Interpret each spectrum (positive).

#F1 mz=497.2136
81.0335 / 1 [C5H5O+], 241.0830 / 7 [C13H14NaO3+], 269.0782 / 1 [C14H14NaO4+], 282.1700 / 1,
299.0883 / 6 [C15H16NaO5+], 327.0834 / 2 [C16H16NaO6+], 453.2322 / 1, 478.1919 / 1,
479.2040 / 1 [C26H32NaO7+ (H2O lost)], 497.2133 / 100 [precursor]
ID: C26H34NaO8+; most likely C26H34O8 as [M+Na]+. No structure assigned. It comes off at 247 s.

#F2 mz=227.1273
105.0697 / 18 [C8H9+], 119.0853 / 15 [C9H11+], 121.1009 / 23, 135.1165 / 17 [C10H15+ (C2H4O4 lost)],
145.1009 / 55 [C11H13+ (CH6O4 lost)], 163.1113 / 74 [C11H15O+ (CH2O2 + H2O lost)], 181.1219 / 24 [C11H17O2+ (CH2O2 lost)], 191.1063 / 37 [C12H15O2+ (2 H2O lost)],
209.1168 / 100 [C12H17O3+ (H2O lost)], 227.1273 / 21 [precursor]
ID: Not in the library, but it fragments like 3-Butylidene-6,7-dihydroxy-4,5,6,7-tetrahydro-2-benzofuran-1(3H)-one (CCC=Cc1oc(O)c2c1CCC(O)C2O) offset by +2.0157 = +H2. Likely C12H18O4, observed as [M+H]+. Treat the relationship as a lead only. It comes off at 182 s.

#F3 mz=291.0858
81.0697 / 16 [C6H9+], 95.0853 / 30 [C7H11+], 123.0438 / 11 [C7H7O2+], 123.0802 / 24 [C8H11O+],
189.0542 / 92 [C11H9O3+], 193.0492 / 13 [C10H9O4+ (C5H6O2 lost)], 231.0647 / 22 [C13H11O4+ (C2H4O2 lost)], 245.0804 / 13 [C14H13O4+ (CH2O2 lost)],
273.0753 / 100 [C15H13O5+ (H2O lost)], 291.0862 / 98 [precursor]
ID: C15H15O6+; most likely C15H14O6 as [M+H]+. No structure assigned. It comes off at 218 s.

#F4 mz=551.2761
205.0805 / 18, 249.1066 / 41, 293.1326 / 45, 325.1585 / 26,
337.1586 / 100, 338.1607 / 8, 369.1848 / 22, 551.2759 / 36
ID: No annotation. It comes off at 230 s.

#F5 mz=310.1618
112.0366 / 29 [C3H7NNaO2+], 139.0387 / 4 [C7H7O3+], 153.0518 / 30 [C6H10NaO3+], 195.1351 / 22 [C10H20NaO2+],
221.1143 / 8 [C11H18NaO3+ (C3H7NO2 lost)], 224.0887 / 81 [C9H15NNaO4+ (C5H10O lost)], 225.0922 / 4, 239.1248 / 17 [C11H20NaO4+ (C3H5NO lost)],
310.1617 / 100 [precursor]
ID: C14H25NNaO5+; most likely C14H25NO5 as [M+Na]+. No structure assigned. Likely class: Carboxylic acids and derivatives. It comes off at 217 s.

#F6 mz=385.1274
81.0334 / 9 [C5H5O+], 145.0645 / 6 [C10H9O+], 146.0723 / 5 [C10H10O+•], 174.0672 / 40 [C11H10O2+•],
259.0962 / 6 [C15H15O4+], 269.1167 / 11 [C17H17O3+], 297.1112 / 6 [C18H17O4+ (C3H4O3 lost)], 313.1424 / 19 [C19H21O4+ (C2O3 lost)],
341.1013 / 9 [C19H17O6+ (C2H4O lost)], 385.1270 / 100 [precursor]
ID: The ion is C21H21O7+. It comes off at 229 s.

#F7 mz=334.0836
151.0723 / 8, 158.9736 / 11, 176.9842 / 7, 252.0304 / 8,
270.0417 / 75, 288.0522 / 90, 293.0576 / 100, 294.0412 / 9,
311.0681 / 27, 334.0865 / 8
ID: No confident match or formula. It comes off at 144 s.

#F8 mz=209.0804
91.0540 / 6 [C7H7+], 121.0646 / 31 [C8H9O+ (C3H4O3 lost)], 145.0645 / 5 [C10H9O+ (CH2O2 + H2O lost)], 147.0801 / 10,
163.0750 / 21 [C10H11O2+ (CH2O2 lost)], 173.0594 / 7 [C11H9O2+ (2 H2O lost)], 176.0464 / 19 [C10H8O3+•], 191.0699 / 100 [C11H11O3+ (H2O lost)],
192.0733 / 7
ID: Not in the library, but it fragments like 1-[4-hydroxy-3-(2-hydroxyethyl)phenyl]ethanone (CC(=O)c1ccc(O)c(CCO)c1) offset by +27.9949 = +CO. So [M+H]+ of C11H12O4. The scaffold is a hypothesis. It comes off at 63 s.

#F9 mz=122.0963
67.0542 / 6 [C5H7+ (C3H5N lost)], 79.0541 / 5 [C6H7+ (C2H5N lost)], 95.0489 / 25, 105.0697 / 100 [C8H9+ (NH3 lost)],
106.0730 / 7, 122.0962 / 5 [precursor]
ID: The ion is C8H12N+. It comes off at 45 s.

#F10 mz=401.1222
97.0283 / 7 [C5H5O2+], 145.0645 / 5 [C10H9O+], 174.0672 / 34 [C11H10O2+•], 259.0961 / 5 [C15H15O4+],
275.0908 / 23 [C15H15O5+], 285.1115 / 9 [C17H17O4+], 313.1065 / 5 [C18H17O5+ (C3H4O3 lost)], 329.1375 / 20 [C19H21O5+ (C2O3 lost)],
357.0956 / 8 [C19H17O7+ (C2H4O lost)], 401.1210 / 100 [precursor]
ID: C21H21O8+; most likely C21H20O8 as [M+H]+. No structure assigned. It comes off at 224 s.

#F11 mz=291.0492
81.0333 / 31 [C5H5O+], 81.0697 / 18, 95.0853 / 35, 109.0282 / 100 [C6H5O2+],
123.0801 / 30, 137.0231 / 24 [C7H5O3+], 167.0335 / 15 [C8H7O4+], 177.9946 / 15,
182.9734 / 14, 193.0492 / 17 [C10H9O4+ (C4H2O3 lost)]
ID: The ion is C14H11O7+. It comes off at 44 s.

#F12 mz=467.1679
145.0645 / 67 [C10H9O+], 147.0801 / 11 [C10H11O+], 163.0730 / 15, 173.0593 / 16 [C11H9O2+],
174.0671 / 21 [C11H10O2+•], 177.0879 / 15, 231.1007 / 12 [C14H15O3+], 259.0955 / 11 [C15H15O4+],
449.1578 / 22 [C26H25O7+ (H2O lost)], 467.1677 / 100 [precursor]
ID: The ion is C26H27O8+. It comes off at 270 s.

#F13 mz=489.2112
81.0334 / 28 [C5H5O+], 123.0802 / 29 [C8H11O+], 174.0673 / 43 [C11H10O2+•], 205.0855 / 44 [C12H13O3+],
219.1011 / 38 [C13H15O3+], 277.1063 / 19 [C15H17O5+], 343.1166 / 20 [C19H19O6+], 387.1426 / 53 [C21H23O7+],
471.2019 / 22 [C26H31O8+ (H2O lost)], 489.2113 / 100 [precursor]
ID: The ion is C26H33O9+. It comes off at 229 s.

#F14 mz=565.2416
145.0645 / 10 [C10H9O+], 159.0800 / 11 [C11H11O+], 197.1321 / 15 [C15H17+], 203.1062 / 20 [C13H15O2+],
219.1010 / 100 [C13H15O3+], 232.1088 / 12 [C14H16O3+•], 277.1061 / 19 [C15H17O5+], 501.2258 / 10 [C31H33O6+ (CH2O2 + H2O lost)],
547.2316 / 34 [C32H35O8+ (H2O lost)], 565.2413 / 12 [precursor]
ID: Tentative composition C32H37O9+. It comes off at 264 s.

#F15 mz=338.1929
84.0806 / 5 [C5H10N+], 184.1692 / 100 [C11H22NO+], 185.1726 / 7, 226.9503 / 6,
240.9662 / 14, 273.0183 / 9, 285.0186 / 6, 338.1931 / 16 [precursor]
ID: C16H29NNaO5+; most likely C16H29NO5 as [M+Na]+. No structure assigned. Another ion of the same compound would help confirm this. It comes off at 83 s.

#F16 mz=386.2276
111.0802 / 54 [C7H11O+], 115.0863 / 27 [C5H11N2O+], 139.0751 / 60 [C8H11O2+], 142.0860 / 35 [C7H12NO2+],
143.0810 / 19 [C6H11N2O2+], 161.0917 / 28 [C6H13N2O3+], 165.1270 / 49 [C11H17O+], 238.1431 / 55 [C13H20NO3+],
298.1641 / 100 [C15H24NO5+ (C3H8N2O lost)], 369.2007 / 40 [C18H29N2O6+ (NH3 lost)]
ID: The ion is C18H32N3O6+. It comes off at 185 s.

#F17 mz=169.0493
53.0388 / 17 [C4H5+], 81.0333 / 76 [C5H5O+ (C3H4O3 lost)], 109.0282 / 100 [C6H5O2+ (C2H4O2 lost)], 123.0438 / 20 [C7H7O2+ (CH2O2 lost)],
123.0801 / 16, 127.0387 / 12 [C6H7O3+ (C2H2O lost)], 137.0231 / 23 [C7H5O3+ (CH4O lost)], 146.9610 / 11,
151.0751 / 20, 169.0491 / 48 [precursor]
ID: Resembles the [M+H-H2O]+ spectrum of Vanylglycol (COc1cc(C(O)CO)ccc1O, m/z 167.0703); the precursor differs by +O -CH2. That gives C8H9O4+. Treat the relationship as a lead only. It comes off at 51 s.

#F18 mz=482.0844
133.0647 / 12, 205.0803 / 15, 287.0210 / 12, 350.0436 / 14,
411.0356 / 71, 419.0777 / 18 [C19H10FN7O4+•], 437.0882 / 18 [C19H12FN7O5+•], 440.0387 / 21,
441.0429 / 14, 482.0858 / 100 [precursor]
ID: The ion is best explained as C20H13FN7O7+. It comes off at 59 s.

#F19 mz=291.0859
81.0697 / 7 [C6H9+], 95.0853 / 11 [C7H11+], 123.0801 / 9 [C8H11O+], 159.0436 / 9 [C10H7O2+],
187.0385 / 100 [C11H7O3+], 188.0419 / 7, 203.0698 / 7 [C12H11O3+ (C3H4O3 lost)], 219.1010 / 6 [C13H15O3+ (C2O3 lost)],
247.0958 / 21 [C14H15O4+ (CO2 lost)], 291.0856 / 48 [precursor]
ID: C15H15O6+; most likely C15H14O6 as [M+H]+. No structure assigned. It comes off at 192 s.

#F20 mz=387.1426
55.0545 / 6 [C4H7+], 83.0490 / 24 [C5H7O+], 173.0594 / 6 [C11H9O2+], 174.0672 / 18 [C11H10O2+•],
249.0750 / 11 [C13H13O5+], 299.1270 / 8 [C18H19O4+ (C3H4O3 lost)], 315.1582 / 19 [C19H23O4+ (C2O3 lost)], 343.1160 / 6 [C19H19O6+ (C2H4O lost)],
345.0572 / 13, 387.1427 / 100 [precursor]
ID: C21H23O7+; most likely C21H22O7 as [M+H]+. No structure assigned. It comes off at 214 s.

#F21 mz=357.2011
55.0544 / 12 [C4H7+], 97.1010 / 99 [C7H13+], 106.0496 / 29 [C3H8NO3+], 125.0958 / 100 [C8H13O+],
128.0703 / 13 [C6H10NO2+], 167.1427 / 18 [C11H19O+], 171.0396 / 39 [C6H7N2O4+], 224.1640 / 29 [C13H22NO2+],
252.1589 / 63 [C14H22NO3+], 339.1909 / 36 [C17H27N2O5+ (H2O lost)]
ID: C17H29N2O6+; most likely C17H28N2O6 as [M+H]+. No structure assigned. Likely class: Carboxylic acids and derivatives. It comes off at 245 s.

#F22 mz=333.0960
163.0723 / 28, 225.1089 / 13, 231.0646 / 34 [C13H11O4+], 245.0803 / 19 [C14H13O4+ (C3H4O3 lost)],
249.0751 / 44 [C13H13O5+ (C4H4O2 lost)], 259.0595 / 59 [C14H11O5+ (C3H6O2 lost)], 263.0908 / 78 [C14H15O5+ (C3H2O2 lost)], 273.0753 / 36 [C15H13O5+ (C2H4O2 lost)],
291.0856 / 91 [C15H15O6+ (C2H2O lost)], 333.0956 / 100 [precursor]
ID: The ion is C17H17O7+. It comes off at 204 s.

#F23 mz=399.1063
274.0830 / 62 [C15H14O5+•], 275.0904 / 33 [C15H15O5+], 311.0913 / 20 [C18H15O5+ (C3H4O3 lost)], 327.0855 / 16 [C18H15O6+ (C3H4O2 lost)],
329.1010 / 73 [C18H17O6+ (C3H2O2 lost)], 337.1584 / 17, 355.0800 / 22 [C19H15O7+ (C2H4O lost)], 357.0958 / 27 [C19H17O7+ (C2H2O lost)],
384.0829 / 18 [C20H16O8+•], 399.1063 / 100 [precursor]
ID: Tentative composition C21H19O8+. It comes off at 235 s.

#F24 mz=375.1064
174.0671 / 7, 231.0647 / 9 [C13H11O4+], 259.0959 / 21 [C15H15O4+], 274.0829 / 5,
275.0907 / 100 [C15H15O5+], 276.0941 / 9, 287.0906 / 6 [C16H15O5+ (C3H4O3 lost)], 303.0860 / 19 [C16H15O6+ (C3H4O2 lost)],
305.1010 / 14 [C16H17O6+ (C3H2O2 lost)], 375.1058 / 39 [precursor]
ID: Level 4: C19H19O8+. It comes off at 209 s.

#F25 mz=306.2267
121.1009 / 19, 127.1115 / 10 [C8H15O+], 147.1165 / 9 [C11H15+], 155.1063 / 12 [C9H15O2+],
189.1635 / 14 [C14H21+], 235.1688 / 100 [C15H23O2+ (H9NO3 lost)], 236.1723 / 9, 253.1794 / 34 [C15H25O3+ (2 H2O + NH3 lost)],
271.1901 / 25 [C15H27O4+ (H2O + NH3 lost)], 288.1949 / 15
ID: C15H32NO5+; most likely C15H28O5 as [M+NH4]+. No structure assigned. It comes off at 228 s.

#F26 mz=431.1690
95.0489 / 27 [C6H7O+], 123.0437 / 8 [C7H7O2+], 145.0644 / 5 [C10H9O+], 173.0594 / 7 [C11H9O2+],
174.0671 / 26 [C11H10O2+•], 181.0491 / 7 [C9H9O4+], 203.1062 / 6 [C13H15O2+], 311.1270 / 8 [C19H19O4+],
359.1842 / 13 [C21H27O5+ (C2O3 lost)], 431.1684 / 100 [precursor]
ID: Tentative composition C23H27O8+. It comes off at 257 s.

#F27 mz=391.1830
122.0210 / 4 [C4H5NNaO2+], 149.0229 / 2 [C8H5O3+], 163.0839 / 2 [C7H12N2NaO+], 183.0735 / 2 [C6H12N2NaO3+],
205.1194 / 14 [C11H18NaO2+], 249.1091 / 3 [C12H18NaO4+], 302.1353 / 6 [C15H21NNaO4+ (C3H7NO2 lost)], 320.1458 / 9 [C15H23NNaO5+ (C3H5NO lost)],
373.1722 / 7 [C18H26N2NaO5+ (H2O lost)], 391.1827 / 100 [precursor]
ID: C18H28N2NaO6+; most likely C18H28N2O6 as [M+Na]+. No structure assigned. It comes off at 185 s.

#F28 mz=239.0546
121.0645 / 6 [C8H9O+], 149.0594 / 16 [C9H9O2+ (C2H2O4 lost)], 175.0386 / 77 [C10H7O3+ (CH2O2 + H2O lost)], 177.0542 / 58 [C10H9O3+ (CH2O3 lost)],
193.0492 / 13 [C10H9O4+ (CH2O2 lost)], 198.1121 / 40, 203.0335 / 34 [C11H7O4+ (2 H2O lost)], 221.0439 / 100 [C11H9O5+ (H2O lost)],
222.0473 / 7, 239.0544 / 40 [precursor]
ID: C11H11O6+; most likely C11H10O6 as [M+H]+. No structure assigned. It comes off at 140 s.

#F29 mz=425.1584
95.0489 / 7 [C6H7O+], 121.0645 / 15 [C8H9O+], 145.0645 / 9 [C10H9O+], 149.0594 / 13 [C9H9O2+],
174.0671 / 27 [C11H10O2+•], 232.1087 / 11 [C14H16O3+•], 309.1477 / 8 [C20H21O3+], 353.1737 / 14 [C22H25O4+ (C2O3 lost)],
381.1317 / 7 [C22H21O6+ (C2H4O lost)], 425.1583 / 100 [precursor]
ID: The ion is C24H25O7+. It comes off at 256 s.

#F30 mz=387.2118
55.0545 / 24 [C4H7+], 69.0698 / 27 [C5H9+], 97.1010 / 100 [C7H13+], 113.0958 / 39 [C7H13O+],
123.0802 / 38 [C8H11O+], 141.0907 / 60 [C8H13O2+], 159.0761 / 32 [C6H11N2O3+], 165.1270 / 28 [C11H17O+],
282.1695 / 27 [C15H24NO4+], 351.1906 / 38 [C18H27N2O5+ (2 H2O lost)]
ID: Best formula C18H30N2O7 as [M+H]+; not identified further. It comes off at 174 s.

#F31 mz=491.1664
296.0647 / 100 [C15H13NaO5+•], 297.0691 / 12, 491.1660 / 35 [precursor]
ID: The ion is C26H28NaO8+. Another ion of the same compound would help confirm this. It comes off at 249 s.

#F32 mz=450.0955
270.0176 / 26, 313.1039 / 15, 333.0409 / 18 [C15H8F3N4S+], 379.0461 / 54 [C16H10F3N4O2S+ (C2H5N3 lost)],
380.0508 / 9, 404.0880 / 13 [C17H13F3N7S+ (CH2O2 lost)], 405.0963 / 8 [C17H14F3N7S+•], 408.0482 / 13 [C15H9F3N7O2S+ (C3H6 lost)],
422.1007 / 9 [C17H15F3N7OS+ (CO lost)], 450.0956 / 100 [precursor]
ID: Formula C18H14F3N7O2S ([M+H]+), rings plus double bonds: 14. No structure assigned. It comes off at 185 s.

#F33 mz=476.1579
227.0586 / 100, 245.0693 / 39, 255.0534 / 66, 273.0634 / 66 [C10H6FN8O+],
361.1313 / 24, 389.1256 / 50 [C19H14FN8O+ (H6FNO3 lost)], 407.1365 / 98, 417.1206 / 28 [C17H15F2N8O3+ (C2H5NO lost)],
435.1318 / 71 [C17H17F2N8O4+ (C2H3N lost)], 453.1422 / 47
ID: The ion is best explained as C19H20F2N9O4+. It comes off at 184 s.

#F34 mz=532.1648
81.0334 / 100 [C5H5O+], 85.0282 / 5 [C4H5O2+], 109.0282 / 26 [C6H5O2+], 127.0387 / 41 [C6H7O3+],
139.0387 / 9 [C7H7O3+], 151.0724 / 5, 155.0335 / 69 [C7H7O4+], 157.0491 / 9 [C7H9O4+],
311.0753 / 9 [C14H15O8+], 465.1012 / 5 [C21H21O12+ (CH9NO2 lost)]
ID: C22H30NO14+; most likely C22H26O14 as [M+NH4]+. No structure assigned. It comes off at 213 s.

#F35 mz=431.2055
95.0854 / 26 [C7H11+], 245.1166 / 17 [C15H17O3+], 275.1273 / 32 [C16H19O4+], 277.1061 / 14 [C15H17O5+],
341.2101 / 55 [C22H29O3+ (C2H2O4 lost)], 345.0648 / 16, 363.0755 / 14, 413.1941 / 100 [C24H29O6+ (H2O lost)],
414.1960 / 16, 431.2047 / 30 [precursor]
ID: C24H31O7+; most likely C24H30O7 as [M+H]+. No structure assigned. It comes off at 264 s.

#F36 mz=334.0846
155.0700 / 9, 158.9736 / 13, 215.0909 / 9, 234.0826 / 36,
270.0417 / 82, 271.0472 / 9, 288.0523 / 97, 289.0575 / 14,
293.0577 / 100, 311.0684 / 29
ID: Not annotated. It comes off at 100 s.

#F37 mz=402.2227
69.0699 / 43 [C5H9+], 90.0547 / 38 [C3H8NO2+], 115.0865 / 31 [C5H11N2O+], 142.0858 / 82 [C7H12NO2+],
155.0698 / 30 [C8H11O3+], 161.0917 / 37 [C6H13N2O3+], 238.1430 / 27 [C13H20NO3+], 296.1485 / 40 [C15H22NO5+],
314.1588 / 100 [C15H24NO6+ (C3H8N2O lost)], 385.1967 / 31 [C18H29N2O7+ (NH3 lost)]
ID: Tentative composition C18H32N3O7+. It comes off at 143 s.

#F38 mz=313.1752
83.0489 / 50 [C5H7O+], 112.0755 / 33 [C6H10NO+], 115.0863 / 56 [C5H11N2O+], 140.0703 / 92 [C7H10NO2+],
141.0654 / 59 [C6H9N2O2+], 142.0859 / 58 [C7H12NO2+], 187.0708 / 27 [C7H11N2O4+], 224.1276 / 23 [C12H18NO3+ (C3H7NO2 lost)],
242.1382 / 100 [C12H20NO4+ (C3H5NO lost)], 257.1126 / 61 [C11H17N2O5+ (C4H8 lost)]
ID: Precursor ion composition C15H25N2O5+; no structure assigned. It comes off at 203 s.

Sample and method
Species: Alternaria
Mass spectrometer: Q Exactive
Preparation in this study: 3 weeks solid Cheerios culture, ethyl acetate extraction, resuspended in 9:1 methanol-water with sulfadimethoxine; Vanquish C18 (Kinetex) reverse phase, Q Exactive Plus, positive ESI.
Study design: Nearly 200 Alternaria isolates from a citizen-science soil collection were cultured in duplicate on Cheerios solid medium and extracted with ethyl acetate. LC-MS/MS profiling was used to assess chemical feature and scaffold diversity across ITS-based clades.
Time: 3 weeks
Method: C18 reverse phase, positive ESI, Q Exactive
Extract: ethyl acetate
Material: fungal culture extract
Project: Chemical and Genetic Fungal Diversity
Keywords: LCMS, ALTERNARIA
